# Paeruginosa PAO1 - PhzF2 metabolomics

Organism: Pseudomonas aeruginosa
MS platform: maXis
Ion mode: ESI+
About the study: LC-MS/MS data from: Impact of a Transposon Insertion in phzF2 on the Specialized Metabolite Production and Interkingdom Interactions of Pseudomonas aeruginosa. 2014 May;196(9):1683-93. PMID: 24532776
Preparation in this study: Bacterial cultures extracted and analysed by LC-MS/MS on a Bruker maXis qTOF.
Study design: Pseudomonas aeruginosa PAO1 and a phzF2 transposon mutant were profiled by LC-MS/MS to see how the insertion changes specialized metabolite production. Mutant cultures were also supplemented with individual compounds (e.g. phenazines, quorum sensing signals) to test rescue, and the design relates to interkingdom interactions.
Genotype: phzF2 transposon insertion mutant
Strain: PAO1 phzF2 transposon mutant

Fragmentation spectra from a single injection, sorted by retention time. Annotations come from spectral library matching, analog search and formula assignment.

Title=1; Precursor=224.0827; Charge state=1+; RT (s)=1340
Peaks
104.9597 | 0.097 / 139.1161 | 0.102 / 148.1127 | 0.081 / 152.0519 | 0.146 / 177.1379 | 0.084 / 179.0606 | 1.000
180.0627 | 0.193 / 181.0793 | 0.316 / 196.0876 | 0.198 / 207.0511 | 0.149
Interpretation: C13H10N3O+; most likely C13H9N3O as [M+H]+. No structure assigned. (p = 0.97).
Ranked candidates for C13H9N3O [M+H]+: phenazine-1-carboxamide, NC(=O)c1cccc2nc3ccccc3nc12 0.41 | none of these 0.59

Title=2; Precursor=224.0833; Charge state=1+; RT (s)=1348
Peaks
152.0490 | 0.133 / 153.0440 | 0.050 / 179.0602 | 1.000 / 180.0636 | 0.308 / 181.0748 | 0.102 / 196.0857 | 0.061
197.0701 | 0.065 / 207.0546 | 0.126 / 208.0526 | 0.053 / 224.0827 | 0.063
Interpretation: Best structure, with high confidence: phenazine-1-carboxamide, NC(=O)c1cccc2nc3ccccc3nc12 (C13H9N3O, [M+H]+). (p = 0.91).
Ranked candidates for C13H9N3O [M+H]+: phenazine-1-carboxamide, NC(=O)c1cccc2nc3ccccc3nc12 0.91 | none of these 0.09

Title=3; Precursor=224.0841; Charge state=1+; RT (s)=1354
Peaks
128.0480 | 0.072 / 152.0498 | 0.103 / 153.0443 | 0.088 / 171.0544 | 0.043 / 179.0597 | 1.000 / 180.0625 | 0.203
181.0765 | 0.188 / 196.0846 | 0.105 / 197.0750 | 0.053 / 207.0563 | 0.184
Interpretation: [M+H]+ of C13H9N3O. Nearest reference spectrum phenazine-1-carboxamide, NC(=O)c1cccc2nc3ccccc3nc12; the fit is partial, so an isomer is as likely. Compound class: Organoheterocyclic compounds / Diazanaphthalenes.

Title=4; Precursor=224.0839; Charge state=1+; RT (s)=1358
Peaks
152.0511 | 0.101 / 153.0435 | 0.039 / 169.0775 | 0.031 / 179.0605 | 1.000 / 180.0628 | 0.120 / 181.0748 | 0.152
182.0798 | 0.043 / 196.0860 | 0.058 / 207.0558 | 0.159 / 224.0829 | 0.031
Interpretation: Tentative: phenazine-1-carboxamide (C13H9N3O, [M+H]+), NC(=O)c1cccc2nc3ccccc3nc12, or a close isomer.

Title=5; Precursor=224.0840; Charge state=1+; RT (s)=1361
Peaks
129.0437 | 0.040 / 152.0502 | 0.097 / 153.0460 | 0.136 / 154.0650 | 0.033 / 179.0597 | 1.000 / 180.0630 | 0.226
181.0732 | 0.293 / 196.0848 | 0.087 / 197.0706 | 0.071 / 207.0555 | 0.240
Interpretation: Best structure, with high confidence: phenazine-1-carboxamide, NC(=O)c1cccc2nc3ccccc3nc12 (C13H9N3O, [M+H]+). Class: Diazanaphthalenes. (p = 0.91).
Ranked candidates for C13H9N3O [M+H]+: phenazine-1-carboxamide, NC(=O)c1cccc2nc3ccccc3nc12 0.91 | none of these 0.09

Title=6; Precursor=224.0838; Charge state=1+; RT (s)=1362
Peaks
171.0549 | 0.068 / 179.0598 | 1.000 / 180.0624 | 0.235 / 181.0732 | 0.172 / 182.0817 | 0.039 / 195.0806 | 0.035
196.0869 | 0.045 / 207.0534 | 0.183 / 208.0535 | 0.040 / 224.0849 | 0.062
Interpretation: Tentative: phenazine-1-carboxamide (C13H9N3O, [M+H]+), n1c2ccccc2nc2c(C(N)=O)cccc12, or a close isomer. (Diazanaphthalenes)

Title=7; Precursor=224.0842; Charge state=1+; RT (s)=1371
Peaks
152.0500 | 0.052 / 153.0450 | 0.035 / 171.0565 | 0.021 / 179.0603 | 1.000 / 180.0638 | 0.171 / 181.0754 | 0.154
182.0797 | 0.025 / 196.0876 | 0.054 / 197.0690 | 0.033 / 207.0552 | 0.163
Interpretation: Best structure, with high confidence: phenazine-1-carboxamide, NC(=O)c1cccc2nc3ccccc3nc12 (C13H9N3O, [M+H]+). Class: Diazanaphthalenes. (p = 0.94).
Ranked candidates for C13H9N3O [M+H]+: phenazine-1-carboxamide, NC(=O)c1cccc2nc3ccccc3nc12 0.94 | none of these 0.06

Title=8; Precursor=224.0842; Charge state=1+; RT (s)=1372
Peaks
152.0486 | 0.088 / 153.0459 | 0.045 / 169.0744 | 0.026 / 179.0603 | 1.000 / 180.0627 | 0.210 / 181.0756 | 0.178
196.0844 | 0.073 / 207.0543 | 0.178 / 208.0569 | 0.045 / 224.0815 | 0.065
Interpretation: Best structure, with high confidence: phenazine-1-carboxamide, NC(=O)c1cccc2nc3ccccc3nc12 (C13H9N3O, [M+H]+). Class: Diazanaphthalenes. (p = 0.94).
Ranked candidates for C13H9N3O [M+H]+: phenazine-1-carboxamide, NC(=O)c1cccc2nc3ccccc3nc12 0.94 | none of these 0.06

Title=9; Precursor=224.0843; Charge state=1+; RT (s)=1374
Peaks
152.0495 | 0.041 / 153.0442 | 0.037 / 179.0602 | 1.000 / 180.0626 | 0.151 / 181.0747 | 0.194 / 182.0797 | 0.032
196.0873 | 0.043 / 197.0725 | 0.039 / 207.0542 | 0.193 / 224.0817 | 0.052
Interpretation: Best structure, with high confidence: phenazine-1-carboxamide, NC(=O)c1cccc2nc3ccccc3nc12 (C13H9N3O, [M+H]+). Class: Diazanaphthalenes. (p = 0.94).
Ranked candidates for C13H9N3O [M+H]+: phenazine-1-carboxamide, NC(=O)c1cccc2nc3ccccc3nc12 0.94 | none of these 0.06

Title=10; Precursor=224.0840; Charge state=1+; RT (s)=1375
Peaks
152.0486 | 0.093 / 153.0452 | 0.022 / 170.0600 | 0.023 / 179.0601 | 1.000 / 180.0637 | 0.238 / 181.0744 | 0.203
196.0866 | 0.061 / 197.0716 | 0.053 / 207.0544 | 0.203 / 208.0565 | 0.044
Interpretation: Formula C13H9N3O, ion [M+H]+. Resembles phenazine-1-carboxamide (NC(=O)c1cccc2nc3ccccc3nc12) but not peak for peak; possibly an isomer.

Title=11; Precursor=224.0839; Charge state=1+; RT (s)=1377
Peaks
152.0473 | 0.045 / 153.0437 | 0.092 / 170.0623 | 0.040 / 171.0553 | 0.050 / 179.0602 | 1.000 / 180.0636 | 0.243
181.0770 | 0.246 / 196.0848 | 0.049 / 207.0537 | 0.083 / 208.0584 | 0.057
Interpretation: Best structure, with high confidence: phenazine-1-carboxamide, NC(=O)c1cccc2nc3ccccc3nc12 (C13H9N3O, [M+H]+). Class: Diazanaphthalenes. (p = 0.91).
Ranked candidates for C13H9N3O [M+H]+: phenazine-1-carboxamide, NC(=O)c1cccc2nc3ccccc3nc12 0.91 | none of these 0.09

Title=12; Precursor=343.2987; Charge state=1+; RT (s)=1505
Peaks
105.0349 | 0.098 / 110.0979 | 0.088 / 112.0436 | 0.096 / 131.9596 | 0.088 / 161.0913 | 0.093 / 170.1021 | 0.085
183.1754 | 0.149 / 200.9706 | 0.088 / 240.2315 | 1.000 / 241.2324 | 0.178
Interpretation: Ion formula C19H39N2O3+; adduct and structure open. Class: Carboxylic acids and derivatives. (p = 0.98)

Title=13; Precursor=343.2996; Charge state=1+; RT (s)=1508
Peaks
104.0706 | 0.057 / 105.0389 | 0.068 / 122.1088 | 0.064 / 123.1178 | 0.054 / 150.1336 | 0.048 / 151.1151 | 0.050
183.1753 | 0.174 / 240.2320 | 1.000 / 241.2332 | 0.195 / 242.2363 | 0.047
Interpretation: Ion formula C19H39N2O3+; adduct and structure open. Class: Carboxylic acids and derivatives. (p = 1.00)

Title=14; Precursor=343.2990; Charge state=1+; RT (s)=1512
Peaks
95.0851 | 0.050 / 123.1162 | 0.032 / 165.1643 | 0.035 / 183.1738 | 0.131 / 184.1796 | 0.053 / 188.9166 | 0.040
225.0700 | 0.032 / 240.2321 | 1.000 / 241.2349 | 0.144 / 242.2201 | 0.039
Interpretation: Ion formula C19H39N2O3+; adduct and structure open. (p = 1.00)

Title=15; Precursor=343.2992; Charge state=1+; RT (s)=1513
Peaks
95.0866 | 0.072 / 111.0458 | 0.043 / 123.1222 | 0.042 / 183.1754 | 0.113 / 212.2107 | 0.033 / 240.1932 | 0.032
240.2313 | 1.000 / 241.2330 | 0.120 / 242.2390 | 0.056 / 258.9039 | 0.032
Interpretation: Ion formula C19H39N2O3+; adduct and structure open. (p = 1.00)

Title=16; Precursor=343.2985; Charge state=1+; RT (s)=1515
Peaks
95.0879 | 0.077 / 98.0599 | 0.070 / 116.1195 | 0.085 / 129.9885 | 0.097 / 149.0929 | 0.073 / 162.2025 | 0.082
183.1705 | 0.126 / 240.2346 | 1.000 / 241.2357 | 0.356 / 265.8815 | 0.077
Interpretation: Ion formula C19H39N2O3+; adduct and structure open. Class: Carboxylic acids and derivatives. (p = 1.00)

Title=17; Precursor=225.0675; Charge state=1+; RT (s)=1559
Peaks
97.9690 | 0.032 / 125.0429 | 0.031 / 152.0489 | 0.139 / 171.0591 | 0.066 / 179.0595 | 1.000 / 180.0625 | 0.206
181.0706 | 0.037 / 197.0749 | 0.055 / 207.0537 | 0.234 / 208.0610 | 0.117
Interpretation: Putatively phenazine-1-carboxylic acid (C13H8N2O2, [M+H]+): O=C(O)c1cccc2nc3ccccc3nc12

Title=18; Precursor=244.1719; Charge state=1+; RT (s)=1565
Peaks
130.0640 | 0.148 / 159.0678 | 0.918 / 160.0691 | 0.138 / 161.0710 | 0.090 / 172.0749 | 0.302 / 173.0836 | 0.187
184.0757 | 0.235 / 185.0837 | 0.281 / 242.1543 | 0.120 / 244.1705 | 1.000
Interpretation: Best structure, with high confidence: HHQ, CCCCCCCc1cc(=O)c2ccccc2[nH]1 (C16H21NO, [M+H]+). Class: Quinolines and derivatives. (p = 0.92).
Ranked candidates for C16H21NO [M+H]+: HHQ, CCCCCCCc1cc(=O)c2ccccc2[nH]1 0.92 | none of these 0.08

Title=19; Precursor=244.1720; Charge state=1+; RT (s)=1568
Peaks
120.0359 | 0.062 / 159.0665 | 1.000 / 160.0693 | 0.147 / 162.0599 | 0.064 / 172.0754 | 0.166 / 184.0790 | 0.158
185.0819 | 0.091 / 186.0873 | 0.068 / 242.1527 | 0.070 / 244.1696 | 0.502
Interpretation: Best structure, with high confidence: HHQ, CCCCCCCc1cc(=O)c2ccccc2[nH]1 (C16H21NO, [M+H]+). (p = 0.90).
Ranked candidates for C16H21NO [M+H]+: HHQ, CCCCCCCc1cc(=O)c2ccccc2[nH]1 0.90 | none of these 0.10

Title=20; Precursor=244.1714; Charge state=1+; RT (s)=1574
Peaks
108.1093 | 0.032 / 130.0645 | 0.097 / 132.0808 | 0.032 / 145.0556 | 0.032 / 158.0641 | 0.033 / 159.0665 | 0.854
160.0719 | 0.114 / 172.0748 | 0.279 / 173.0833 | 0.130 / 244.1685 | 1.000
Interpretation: Best structure, with high confidence: HHQ, CCCCCCCc1cc(=O)c2ccccc2[nH]1 (C16H21NO, [M+H]+). Class: Quinolines and derivatives. (p = 0.96).
Ranked candidates for C16H21NO [M+H]+: HHQ, CCCCCCCc1cc(=O)c2ccccc2[nH]1 0.96 | none of these 0.04

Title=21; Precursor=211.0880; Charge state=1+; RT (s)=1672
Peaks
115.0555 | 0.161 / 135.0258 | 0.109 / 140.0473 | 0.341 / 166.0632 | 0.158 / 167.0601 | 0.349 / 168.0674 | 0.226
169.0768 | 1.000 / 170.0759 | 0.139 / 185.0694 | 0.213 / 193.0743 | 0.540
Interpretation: Best structure, with high confidence: 1-acetyl beta carboline, CC(=O)c1nccc2c1[nH]c1ccccc12 (C13H10N2O, [M+H]+). Class: Harmala alkaloids. (p = 0.90).
Ranked candidates for C13H10N2O [M+H]+: 1-acetyl beta carboline, CC(=O)c1nccc2c1[nH]c1ccccc12 0.90 | none of these 0.10

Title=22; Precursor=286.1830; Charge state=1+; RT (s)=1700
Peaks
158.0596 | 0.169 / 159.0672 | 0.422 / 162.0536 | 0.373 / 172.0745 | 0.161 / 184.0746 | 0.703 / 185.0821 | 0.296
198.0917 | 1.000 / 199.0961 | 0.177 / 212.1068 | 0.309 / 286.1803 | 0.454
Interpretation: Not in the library, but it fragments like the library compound (CCCCCCC=CCc1c(C)c(O)c2ccccc2[n+]1[O-]) offset by -14.0157 = -CH2. Formula C18H23NO2, [M+H]+. The link is tentative.

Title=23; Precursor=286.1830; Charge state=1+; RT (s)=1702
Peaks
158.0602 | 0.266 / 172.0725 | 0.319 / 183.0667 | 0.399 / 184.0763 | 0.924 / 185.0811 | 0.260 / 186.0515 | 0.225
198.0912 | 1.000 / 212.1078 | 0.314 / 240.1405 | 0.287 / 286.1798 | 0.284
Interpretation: [M+H]+ of C18H23NO2; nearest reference CCCCCC=CCc1c(C)c(O)c2ccccc2[n+]1[O-], or a close isomer.

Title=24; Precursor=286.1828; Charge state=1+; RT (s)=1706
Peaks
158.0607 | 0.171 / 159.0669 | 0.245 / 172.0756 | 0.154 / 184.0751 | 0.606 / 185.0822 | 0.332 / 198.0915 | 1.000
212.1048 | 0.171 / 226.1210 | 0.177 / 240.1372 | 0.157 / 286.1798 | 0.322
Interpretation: Level 3: C18H23NO2 | [M+H]+ | CCCCCC=CCc1c(C)c(O)c2ccccc2[n+]1[O-] or isomer

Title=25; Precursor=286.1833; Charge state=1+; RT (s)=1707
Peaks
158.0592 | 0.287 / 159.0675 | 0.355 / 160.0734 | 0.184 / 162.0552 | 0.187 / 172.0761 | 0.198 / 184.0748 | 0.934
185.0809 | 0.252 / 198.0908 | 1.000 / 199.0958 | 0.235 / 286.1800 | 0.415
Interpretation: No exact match. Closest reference: a known compound, CCCCCCC=CCc1c(C)c(O)c2ccccc2[n+]1[O-] ([M+H]+ 300.1958), shifted by -14.0157 (-CH2). Likely C18H23NO2, observed as [M+H]+. Likely change: one CH2 fewer (demethylated form or lower homolog). Treat the relationship as a lead only.

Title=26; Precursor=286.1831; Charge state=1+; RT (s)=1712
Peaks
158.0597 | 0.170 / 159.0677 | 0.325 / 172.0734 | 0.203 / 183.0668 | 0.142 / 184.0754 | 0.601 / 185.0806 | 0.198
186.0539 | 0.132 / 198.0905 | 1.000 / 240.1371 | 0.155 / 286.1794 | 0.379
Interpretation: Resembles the [M+H]+ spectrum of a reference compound (CCCCCCC=CCc1c(C)c(O)c2ccccc2[n+]1[O-], m/z 300.1958); the precursor differs by -CH2. That gives C18H23NO2 ([M+H]+). Suggests one CH2 fewer (demethylated form or lower homolog). The link is tentative.

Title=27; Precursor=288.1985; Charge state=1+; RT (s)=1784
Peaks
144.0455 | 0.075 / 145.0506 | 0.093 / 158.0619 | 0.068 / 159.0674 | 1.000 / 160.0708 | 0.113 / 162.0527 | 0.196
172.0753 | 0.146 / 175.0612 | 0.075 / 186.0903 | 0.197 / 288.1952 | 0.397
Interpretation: Ion formula C18H26NO2+; adduct and structure open. Class: Quinolines and derivatives. (p = 1.00)

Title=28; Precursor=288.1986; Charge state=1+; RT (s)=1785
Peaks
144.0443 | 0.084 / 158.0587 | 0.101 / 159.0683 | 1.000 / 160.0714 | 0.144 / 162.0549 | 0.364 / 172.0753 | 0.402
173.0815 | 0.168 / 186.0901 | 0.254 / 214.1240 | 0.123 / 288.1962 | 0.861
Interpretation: Level 3: related to the [M+H]+ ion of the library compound, CCCCCCCCCc1c(C)c(O)c2ccccc2[n+]1[O-], with -CH2 (-14.0157 Da). So [M+H]+ of C18H25NO2. The link is tentative.

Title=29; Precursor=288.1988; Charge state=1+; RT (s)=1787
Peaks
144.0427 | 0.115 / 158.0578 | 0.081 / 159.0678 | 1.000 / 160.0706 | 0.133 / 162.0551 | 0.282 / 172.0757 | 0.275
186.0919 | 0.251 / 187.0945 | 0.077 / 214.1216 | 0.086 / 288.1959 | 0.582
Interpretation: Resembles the [M+H]+ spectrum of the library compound (CCCCCC=CCc1c(C)c(O)c2ccccc2[n+]1[O-], m/z 286.1802); the precursor differs by +H2. So [M+H]+ of C18H25NO2. Most simply two more hydrogens (a reduced form), position undetermined. The formula is firmer than the structure.

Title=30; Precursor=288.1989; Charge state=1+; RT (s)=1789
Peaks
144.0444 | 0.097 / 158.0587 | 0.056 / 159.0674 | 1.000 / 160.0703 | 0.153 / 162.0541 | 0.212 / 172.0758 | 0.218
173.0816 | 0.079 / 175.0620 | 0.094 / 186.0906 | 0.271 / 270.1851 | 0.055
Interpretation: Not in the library, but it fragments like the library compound (CCCCCCCCCc1c(C)c(O)c2ccccc2[n+]1[O-]) offset by -14.0157 = -CH2. Likely C18H25NO2, observed as [M+H]+. Most simply one CH2 fewer (demethylated form or lower homolog), position undetermined. Treat the relationship as a lead only.
